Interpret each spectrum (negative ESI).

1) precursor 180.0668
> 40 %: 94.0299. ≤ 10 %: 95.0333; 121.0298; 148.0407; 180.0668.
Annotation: The ion is C9H10NO3-. (p = 0.97). CE 27.5.
Peak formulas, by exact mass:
  180.0668 precursor
  121.0298 C7H5O2- loss of C2H5NO
  94.0299 C5H4NO- loss of C4H6O2

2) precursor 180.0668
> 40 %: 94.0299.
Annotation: The ion is C9H10NO3-. (p = 0.99). CE 27.5.
Peak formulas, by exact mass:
  94.0299 C5H4NO- loss of C4H6O2

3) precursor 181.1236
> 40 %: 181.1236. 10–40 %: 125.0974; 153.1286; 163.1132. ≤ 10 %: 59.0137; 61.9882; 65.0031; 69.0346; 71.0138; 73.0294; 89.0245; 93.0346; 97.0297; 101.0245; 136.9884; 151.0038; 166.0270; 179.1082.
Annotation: The ion is C11H17O2-. (p = 1.00). CE 27.5.
Peak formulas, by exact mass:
  181.1236 precursor
  163.1132 C11H15O- loss of H2O
  153.1286 C10H17O- loss of CO
  125.0974 C8H13O- loss of C3H4O
  97.0297 C5H5O2- loss of C6H12
  93.0346 C6H5O- loss of C5H12O
  73.0294 C3H5O2-
  71.0138 C3H3O2-
  69.0346 C4H5O-
  65.0031 C4HO-
  59.0137 C2H3O2-

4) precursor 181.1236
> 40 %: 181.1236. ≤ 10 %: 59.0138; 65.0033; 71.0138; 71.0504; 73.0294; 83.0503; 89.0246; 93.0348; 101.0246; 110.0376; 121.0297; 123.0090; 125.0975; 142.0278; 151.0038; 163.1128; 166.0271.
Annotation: The ion is C11H17O2-. (p = 0.99). CE 27.5.
Peak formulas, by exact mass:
  181.1236 precursor
  163.1128 C11H15O- loss of H2O
  125.0975 C8H13O- loss of C3H4O
  110.0376 C6H6O2-•
  93.0348 C6H5O- loss of C5H12O
  83.0503 C5H7O- loss of C6H10O
  73.0294 C3H5O2-
  71.0504 C4H7O-
  71.0138 C3H3O2-
  65.0033 C4HO-
  59.0138 C2H3O2-

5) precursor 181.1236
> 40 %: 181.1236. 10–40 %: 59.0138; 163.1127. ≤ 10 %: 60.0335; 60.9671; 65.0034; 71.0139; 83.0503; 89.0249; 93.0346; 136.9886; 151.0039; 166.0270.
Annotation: The ion is C11H17O2-. (p = 1.00). CE 27.5.
Peak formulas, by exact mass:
  181.1236 precursor
  163.1127 C11H15O- loss of H2O
  93.0346 C6H5O- loss of C5H12O
  83.0503 C5H7O- loss of C6H10O
  71.0139 C3H3O2-
  65.0034 C4HO-
  59.0138 C2H3O2-

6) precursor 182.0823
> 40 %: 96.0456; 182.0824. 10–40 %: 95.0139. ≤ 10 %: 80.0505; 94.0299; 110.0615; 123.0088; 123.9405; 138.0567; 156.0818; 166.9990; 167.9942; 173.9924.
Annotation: The ion is C9H12NO3-. (p = 0.99). CE 27.5.
Peak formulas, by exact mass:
  182.0824 precursor
  138.0567 C7H8NO2- loss of C2H4O
  110.0615 C6H8NO- loss of C3H4O2
  96.0456 C5H6NO- loss of C4H6O2
  95.0139 C5H3O2- loss of C4H9NO
  94.0299 C5H4NO- loss of C4H8O2
  80.0505 C5H6N-

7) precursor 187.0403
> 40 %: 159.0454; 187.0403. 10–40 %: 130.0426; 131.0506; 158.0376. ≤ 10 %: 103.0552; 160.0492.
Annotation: Likely formula C11H8O3 ([M-H]-, ion C11H7O3-). (p = 0.99). CE 27.5.
Peak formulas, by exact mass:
  187.0403 precursor
  159.0454 C10H7O2- loss of CO
  158.0376 C10H6O2-•
  131.0506 C9H7O- loss of C2O2
  130.0426 C9H6O-•

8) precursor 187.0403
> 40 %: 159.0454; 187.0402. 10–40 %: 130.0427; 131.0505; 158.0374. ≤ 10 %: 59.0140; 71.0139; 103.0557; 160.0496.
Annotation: Likely formula C11H8O3 ([M-H]-, ion C11H7O3-). (p = 0.99). CE 27.5.
Peak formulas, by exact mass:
  187.0402 precursor
  159.0454 C10H7O2- loss of CO
  158.0374 C10H6O2-•
  131.0505 C9H7O- loss of C2O2
  130.0427 C9H6O-•
  71.0139 C3H3O2-

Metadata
Source given for the study: Lygodium japonicum
MS platform: Q Exactive
Project: Reference metabolome of Lygodium japonicum, several tissues, redundant spectra removed
